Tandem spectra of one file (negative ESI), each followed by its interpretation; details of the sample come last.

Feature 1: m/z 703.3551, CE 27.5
209.1183  9999 C12H17O3-
207.1026  5742 C12H15O3-
225.1134  2610 C12H17O4-
109.0660  2320 C7H9O-
671.3290  2270 C33H51O14- (CH4O lost)
163.1130  1620 C11H15O-
227.1289  1440 C12H19O4-
635.3087  1410 C33H47O12- (CH8O3 lost)
653.3178  1180 C33H49O13- (CH6O2 lost)
59.0138  1020 C2H3O2-
Interpretation: Best ion formula, uncertain: C34H55O15-. Estimated probability 0.63.

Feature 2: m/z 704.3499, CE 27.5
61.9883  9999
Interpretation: No confident match or formula.

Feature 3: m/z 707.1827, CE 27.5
191.0561  9999 C7H11O6-
353.0876  1300 C16H17O9-
85.0295  650 C4H5O2-
192.0595  450
Interpretation: Ion formula C32H35O18-; adduct and structure open. Likely class: Organooxygen compounds. Estimated probability 1.00.
Candidates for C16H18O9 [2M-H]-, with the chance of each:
- Chlorogenic Acid, O=C(C=Cc1ccc(O)c(O)c1)OC1CC(O)(C(=O)O)CC(O)C1O 0.30
- other 0.70

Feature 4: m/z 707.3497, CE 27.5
209.1181  9999 C12H17O3-
71.0138  8261 C3H3O2-
171.1026  5497 C9H15O3-
201.1131  3999 C10H17O4-
61.9883  2749
225.1131  2500 C12H17O4-
207.1025  1940 C12H15O3-
59.0138  1899 C2H3O2-
227.1285  1600 C12H19O4-
253.0930  1440 C9H17O8-
Interpretation: Ion formula C33H55O16-; adduct and structure open. Estimated probability 0.93.

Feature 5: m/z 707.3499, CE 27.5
209.1182  9999 C12H17O3-
71.0138  6420 C3H3O2-
171.1026  5200 C9H15O3-
201.1132  3759 C10H17O4-
225.1133  1870 C12H17O4-
61.9883  1590
207.1022  1500 C12H15O3-
707.3502  1360 precursor
59.0138  1319 C2H3O2-
227.1286  1120 C12H19O4-
Interpretation: Ion formula C33H55O16-; adduct and structure open. Estimated probability 0.93.

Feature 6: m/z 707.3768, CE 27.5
78.9591  9999 O3P-
209.1182  5278 C12H17O3-
152.9959  5000 C3H6O5P-
675.3516  4040 C33H56O12P- (CH4O lost)
707.3765  2309 precursor
61.9883  1680
447.2148  1360 C21H36O8P-
363.1211  1290 C15H24O8P-
395.1483  1240 C16H28O9P-
311.2223  1190 C18H31O4-
Interpretation: Ion formula C34H60O13P-; adduct and structure open. Estimated probability 0.98.

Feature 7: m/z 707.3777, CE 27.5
152.9958  9999 C3H6O5P-
78.9591  9887 O3P-
453.1531  9057 C18H30O11P-
207.1026  5790 C12H15O3-
225.1132  4699 C12H17O4-
109.0659  3430 C7H9O-
253.2170  2340 C16H29O2-
163.1128  1810 C11H15O-
171.0065  1550 C3H8O6P-
707.3745  1310 precursor
Interpretation: Ion formula C34H60O13P-; adduct and structure open. Estimated probability 0.99.

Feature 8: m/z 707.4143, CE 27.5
211.1339  9999 C12H19O3-
471.2000  7660 C19H36O11P-
152.9960  4030 C3H6O5P-
78.9591  3391 O3P-
707.4138  2549 precursor
253.2173  2259 C16H29O2-
183.1391  910 C11H19O2-
472.2029  800
439.1742  770 C18H32O10P-
212.1374  650
Interpretation: Likely formula C35H65O12P ([M-H]-, ion C35H64O12P-). Estimated probability 0.97.

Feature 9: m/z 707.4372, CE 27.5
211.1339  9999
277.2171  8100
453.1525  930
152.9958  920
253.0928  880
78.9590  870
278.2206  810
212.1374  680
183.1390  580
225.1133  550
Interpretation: No annotation.

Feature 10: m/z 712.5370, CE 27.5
59.0139  9999 C2H3O2-
89.0245  9057 C3H5O3-
71.0138  6039 C3H3O2-
101.0244  4951 C4H5O3-
532.4734  4909 C34H62NO3- (C6H12O6 lost)
712.5372  4240 precursor
119.0352  4231 C4H7O4-
113.0246  2649 C5H5O3-
550.4846  2090 C34H64NO4- (C6H10O5 lost)
225.2224  1860 C15H29O-
Interpretation: Likely formula C40H75NO9 ([M-H]-, ion C40H74NO9-). Estimated probability 0.92.

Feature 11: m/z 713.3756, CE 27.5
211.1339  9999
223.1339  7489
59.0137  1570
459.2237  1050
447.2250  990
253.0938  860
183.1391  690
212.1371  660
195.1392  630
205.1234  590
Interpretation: No confident match or formula.

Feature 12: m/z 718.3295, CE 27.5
61.9883  9999
171.1028  560 C9H15O3-
Interpretation: Formula only (level 4): ion C33H52NO16-; adduct uncertain.

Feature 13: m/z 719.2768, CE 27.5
209.0818  9999 C11H13O4-
59.0138  5541 C2H3O2-
371.1345  5170 C17H23O9-
191.0713  4719 C11H11O3-
165.0921  3510 C10H13O2-
73.0295  1570 C3H5O2-
101.0244  1410 C4H5O3-
71.0138  1269 C3H3O2-
122.0374  720
372.1379  670
Interpretation: Ion formula C32H47O18-; adduct and structure open. Estimated probability 0.96.

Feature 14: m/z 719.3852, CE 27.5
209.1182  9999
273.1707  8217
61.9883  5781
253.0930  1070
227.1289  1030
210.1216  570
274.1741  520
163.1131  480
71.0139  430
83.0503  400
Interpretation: No confident match or formula.

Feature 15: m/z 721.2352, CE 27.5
271.0458  9999 C11H11O8-
211.0247  8232 C9H7O6-
721.2322  6010 precursor
169.0142  4838 C7H5O5-
125.0245  3969 C6H5O3-
389.1604  3491 C21H25O7-
168.0065  2639 C7H4O5-•
331.0667  2539 C13H15O10-
569.2209  1680
345.1702  1479 C20H25O5-
Interpretation: Ion formula C34H41O17-; adduct and structure open. Estimated probability 0.92.

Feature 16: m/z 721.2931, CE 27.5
59.0138  9999 C2H3O2-
373.1867  2649 C18H29O8-
331.1765  1369 C16H27O7-
71.0138  1150 C3H3O2-
101.0243  750 C4H5O3-
89.0246  610 C3H5O3-
161.0458  600 C6H9O5-
113.0244  490 C5H5O3-
142.9984  450 C5H3O5-
85.0295  440 C4H5O2-
Interpretation: Best ion formula, uncertain: C32H49O18-. Estimated probability 0.86.

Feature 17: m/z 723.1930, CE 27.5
289.0718  9999 C15H13O6-
125.0245  2800 C6H5O3-
109.0295  2209 C6H5O2-
253.0506  2110 C15H9O4-
123.0452  1700 C7H7O2-
137.0244  1600 C7H5O3-
407.0774  1520 C22H15O8-
525.1193  1410 C30H21O9- (C6H14O7 lost)
245.0821  1240 C14H13O4-
433.1143  1150 C21H21O10-
Interpretation: Likely formula C36H36O16 ([M-H]-, ion C36H35O16-). Likely class: Flavonoids. Estimated probability 0.99.

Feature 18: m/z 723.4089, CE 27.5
209.1182  9999 C12H17O3-
487.1953  7529 C19H36O12P-
723.4086  5678 precursor
152.9959  4431 C3H6O5P-
78.9591  3559 O3P-
253.2170  1800 C16H29O2-
227.1285  1070 C12H19O4-
455.1698  890 C18H32O11P-
488.1978  740
163.1128  710 C11H15O-
Interpretation: Likely formula C35H65O13P ([M-H]-, ion C35H64O13P-). Estimated probability 0.97.

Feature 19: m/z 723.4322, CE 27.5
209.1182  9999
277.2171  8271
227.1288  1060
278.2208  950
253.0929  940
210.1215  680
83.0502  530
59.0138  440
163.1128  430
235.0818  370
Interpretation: No confident match or formula.

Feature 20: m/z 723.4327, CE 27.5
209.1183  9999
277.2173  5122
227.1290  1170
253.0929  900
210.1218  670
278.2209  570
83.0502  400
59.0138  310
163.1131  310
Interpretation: Not annotated.

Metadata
Organism listed for the study: Toxicodendron succedaneum
Mass spectrometer: Q Exactive
Study: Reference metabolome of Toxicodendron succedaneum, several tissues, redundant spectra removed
